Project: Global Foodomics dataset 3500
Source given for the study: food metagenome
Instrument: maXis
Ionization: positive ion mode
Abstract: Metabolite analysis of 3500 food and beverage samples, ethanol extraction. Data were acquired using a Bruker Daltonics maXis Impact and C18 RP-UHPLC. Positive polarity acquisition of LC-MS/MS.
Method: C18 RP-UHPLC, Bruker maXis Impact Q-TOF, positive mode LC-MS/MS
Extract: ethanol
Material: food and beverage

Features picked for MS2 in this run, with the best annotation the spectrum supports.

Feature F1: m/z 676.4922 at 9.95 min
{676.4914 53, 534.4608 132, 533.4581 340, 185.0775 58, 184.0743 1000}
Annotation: Fragments are those of a phosphatidylcholine. Mass fits PC 28:1, C36H70NO8P, as [M+H]+. Sum composition; the individual chains are not resolved.
Assigned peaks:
  184.0743 C5H15NO4P+
  533.4581 C34H61O4+
  676.4914 C36H71NO8P+ (precursor)

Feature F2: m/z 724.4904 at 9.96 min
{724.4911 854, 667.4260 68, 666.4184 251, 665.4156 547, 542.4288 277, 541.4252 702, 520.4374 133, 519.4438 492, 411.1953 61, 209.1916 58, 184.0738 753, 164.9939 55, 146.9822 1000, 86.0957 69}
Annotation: Ion C38H72NNaO8P+, likely [M+Na]+ of C38H72NO8P; structure open. Likely class: Glycerophospholipids. Estimated probability 0.96.
Assigned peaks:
  146.9822 C2H5NaO4P+
  164.9939 C2H7NaO5P+
  209.1916 C14H25O+
  519.4438 C33H59O4+
  665.4156 C35H63NaO8P+ loss of C3H9N
  724.4911 C38H72NNaO8P+ (precursor)

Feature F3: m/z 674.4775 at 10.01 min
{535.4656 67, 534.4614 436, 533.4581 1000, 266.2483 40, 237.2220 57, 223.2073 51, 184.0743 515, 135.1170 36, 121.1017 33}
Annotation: Composition C36H69NO8P+; not identified further. Estimated probability 1.00.
Assigned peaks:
  184.0743 C5H15NO4P+
  223.2073 C15H27O+
  237.2220 C16H29O+
  266.2483 C17H32NO+
  533.4581 C34H61O4+

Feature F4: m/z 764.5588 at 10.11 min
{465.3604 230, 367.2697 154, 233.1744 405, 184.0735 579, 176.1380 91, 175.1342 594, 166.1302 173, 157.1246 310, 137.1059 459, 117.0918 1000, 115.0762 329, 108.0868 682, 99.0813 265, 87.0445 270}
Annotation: Lipid: PC O-36:6 (C44H78NO7P, [M+H]+). Only the total of carbons and double bonds is known.
Assigned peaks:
  87.0445 C4H7O2+
  99.0813 C6H11O+
  115.0762 C6H11O2+
  117.0918 C6H13O2+
  175.1342 C9H19O3+
  184.0735 C5H15NO4P+
  233.1744 C12H25O4+

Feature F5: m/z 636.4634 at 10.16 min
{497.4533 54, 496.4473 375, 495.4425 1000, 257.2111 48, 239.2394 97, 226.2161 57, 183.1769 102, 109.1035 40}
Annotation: Lipid: PE 28:0 (C33H66NO8P, [M+H]+). Only the total of carbons and double bonds is known.
Assigned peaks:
  226.2161 C14H28NO+
  257.2111 C15H29O3+
  495.4425 C31H59O4+

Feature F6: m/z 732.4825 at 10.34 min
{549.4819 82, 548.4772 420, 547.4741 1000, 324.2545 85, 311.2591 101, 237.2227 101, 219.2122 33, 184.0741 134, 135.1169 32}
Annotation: PS 32:2, C38H70NO10P, [M+H]+; phosphatidylserine by its class-specific fragments.
Assigned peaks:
  237.2227 C16H29O+
  311.2591 C19H35O3+
  324.2545 C19H34NO3+
  547.4741 C35H63O4+

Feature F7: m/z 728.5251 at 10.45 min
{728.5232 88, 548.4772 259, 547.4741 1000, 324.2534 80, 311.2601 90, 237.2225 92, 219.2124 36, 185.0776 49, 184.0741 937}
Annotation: Lipid: PC 32:3 (C40H74NO8P, [M+H]+). Only the total of carbons and double bonds is known.
Assigned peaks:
  184.0741 C5H15NO4P+
  237.2225 C16H29O+
  311.2601 C19H35O3+
  324.2534 C19H34NO3+
  547.4741 C35H63O4+
  728.5232 C40H75NO8P+ (precursor)

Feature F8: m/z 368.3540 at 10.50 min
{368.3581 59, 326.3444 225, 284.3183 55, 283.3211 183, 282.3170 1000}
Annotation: Composition C23H46NO2+; not identified further. Estimated probability 0.99.
Assigned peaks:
  282.3170 C19H40N+ loss of C4H6O2
  326.3444 C21H44NO+ loss of C2H2O

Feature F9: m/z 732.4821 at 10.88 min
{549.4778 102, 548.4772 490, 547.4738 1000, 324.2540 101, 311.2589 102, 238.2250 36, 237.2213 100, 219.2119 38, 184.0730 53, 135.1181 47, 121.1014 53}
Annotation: Fragments are those of a phosphatidylserine. Mass fits PS 32:2, C38H70NO10P, as [M+H]+.
Assigned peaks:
  121.1014 C9H13+
  135.1181 C10H15+
  237.2213 C16H29O+
  311.2589 C19H35O3+
  324.2540 C19H34NO3+
  547.4738 C35H63O4+

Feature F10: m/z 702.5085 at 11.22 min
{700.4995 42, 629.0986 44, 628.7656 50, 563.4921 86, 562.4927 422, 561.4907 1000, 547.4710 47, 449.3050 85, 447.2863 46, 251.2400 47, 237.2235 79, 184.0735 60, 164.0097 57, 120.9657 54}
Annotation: Composition C38H73NO8P+; not identified further. Estimated probability 1.00.
Assigned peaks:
  184.0735 C5H15NO4P+
  447.2863 C23H44O6P+
  449.3050 C23H46O6P+
  561.4907 C36H65O4+

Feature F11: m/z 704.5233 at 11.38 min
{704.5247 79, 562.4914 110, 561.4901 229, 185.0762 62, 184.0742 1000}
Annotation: PC 30:1, C38H74NO8P, [M+H]+; phosphatidylcholine by its class-specific fragments.
Assigned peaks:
  184.0742 C5H15NO4P+
  561.4901 C36H65O4+
  704.5247 C38H75NO8P+ (precursor)

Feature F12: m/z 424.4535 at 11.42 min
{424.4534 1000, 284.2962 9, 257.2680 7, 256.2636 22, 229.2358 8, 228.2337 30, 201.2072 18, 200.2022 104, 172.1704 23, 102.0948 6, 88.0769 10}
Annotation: Ion C28H58NO+, likely [M+H]+ of C28H57NO; structure open. Estimated probability 0.98.
Candidates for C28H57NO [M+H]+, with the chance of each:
  0.46 N-hexadecyldodecanamide, CCCCCCCCCCCCCCCCNC(=O)CCCCCCCCCCC
  0.14 N-dodecylhexadecanamide, CCCCCCCCCCCCCCCC(=O)NCCCCCCCCCCCC
  0.07 N-octadecyldecanamide, CCCCCCCCCCCCCCCCCCNC(=O)CCCCCCCCC
  0.04 N-octylicosanamide, CCCCCCCCCCCCCCCCCCCC(=O)NCCCCCCCC
  0.03 N-tetradecyltetradecanamide, CCCCCCCCCCCCCCNC(=O)CCCCCCCCCCCCC
  0.26 other
Assigned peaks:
  88.0769 C4H10NO+
  172.1704 C10H22NO+
  200.2022 C12H26NO+
  228.2337 C14H30NO+
  256.2636 C16H34NO+
  284.2962 C18H38NO+
  424.4534 C28H58NO+ (precursor)

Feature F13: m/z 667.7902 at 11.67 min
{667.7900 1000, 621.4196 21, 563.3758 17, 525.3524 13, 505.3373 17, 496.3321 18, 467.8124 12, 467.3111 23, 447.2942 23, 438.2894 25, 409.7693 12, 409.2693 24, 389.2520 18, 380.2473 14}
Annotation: No confident match or formula.

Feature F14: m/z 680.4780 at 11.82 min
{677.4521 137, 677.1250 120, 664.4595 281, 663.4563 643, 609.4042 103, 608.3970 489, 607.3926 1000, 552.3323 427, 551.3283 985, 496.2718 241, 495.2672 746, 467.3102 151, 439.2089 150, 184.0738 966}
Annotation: Composition C42H67NO4P+; not identified further. Estimated probability 0.91.
Assigned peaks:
  184.0738 C5H15NO4P+
  495.2672 C30H40O4P+
  551.3283 C34H48O4P+
  607.3926 C38H56O4P+ loss of C4H11N
  663.4563 C42H64O4P+ loss of NH3

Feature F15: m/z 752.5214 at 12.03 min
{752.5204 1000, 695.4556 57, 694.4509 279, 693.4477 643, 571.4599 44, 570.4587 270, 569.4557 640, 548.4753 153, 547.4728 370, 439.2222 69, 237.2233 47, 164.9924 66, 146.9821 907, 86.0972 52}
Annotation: Ion C40H76NNaO8P+, likely [M+Na]+ of C40H76NO8P; structure open. Estimated probability 0.93.
Assigned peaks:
  86.0972 C5H12N+
  146.9821 C2H5NaO4P+
  164.9924 C2H7NaO5P+
  237.2233 C16H29O+
  439.2222 C21H37NaO6P+
  693.4477 C37H67NaO8P+ loss of C3H9N
  752.5204 C40H76NNaO8P+ (precursor)

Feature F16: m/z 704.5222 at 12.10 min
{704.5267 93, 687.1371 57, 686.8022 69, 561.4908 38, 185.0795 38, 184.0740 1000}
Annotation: Level 3: PC 30:1 | C38H74NO8P | [M+H]+. Only the total of carbons and double bonds is known.
Assigned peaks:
  184.0740 C5H15NO4P+
  704.5267 C38H75NO8P+ (precursor)

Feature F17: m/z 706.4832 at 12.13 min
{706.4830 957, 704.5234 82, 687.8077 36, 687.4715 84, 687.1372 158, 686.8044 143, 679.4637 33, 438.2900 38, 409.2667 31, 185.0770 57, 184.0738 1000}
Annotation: ether phosphatidylcholine; PC O-32:7; C40H68NO7P; [M+H]+.
Assigned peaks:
  184.0738 C5H15NO4P+
  706.4830 C40H69NO7P+ (precursor)
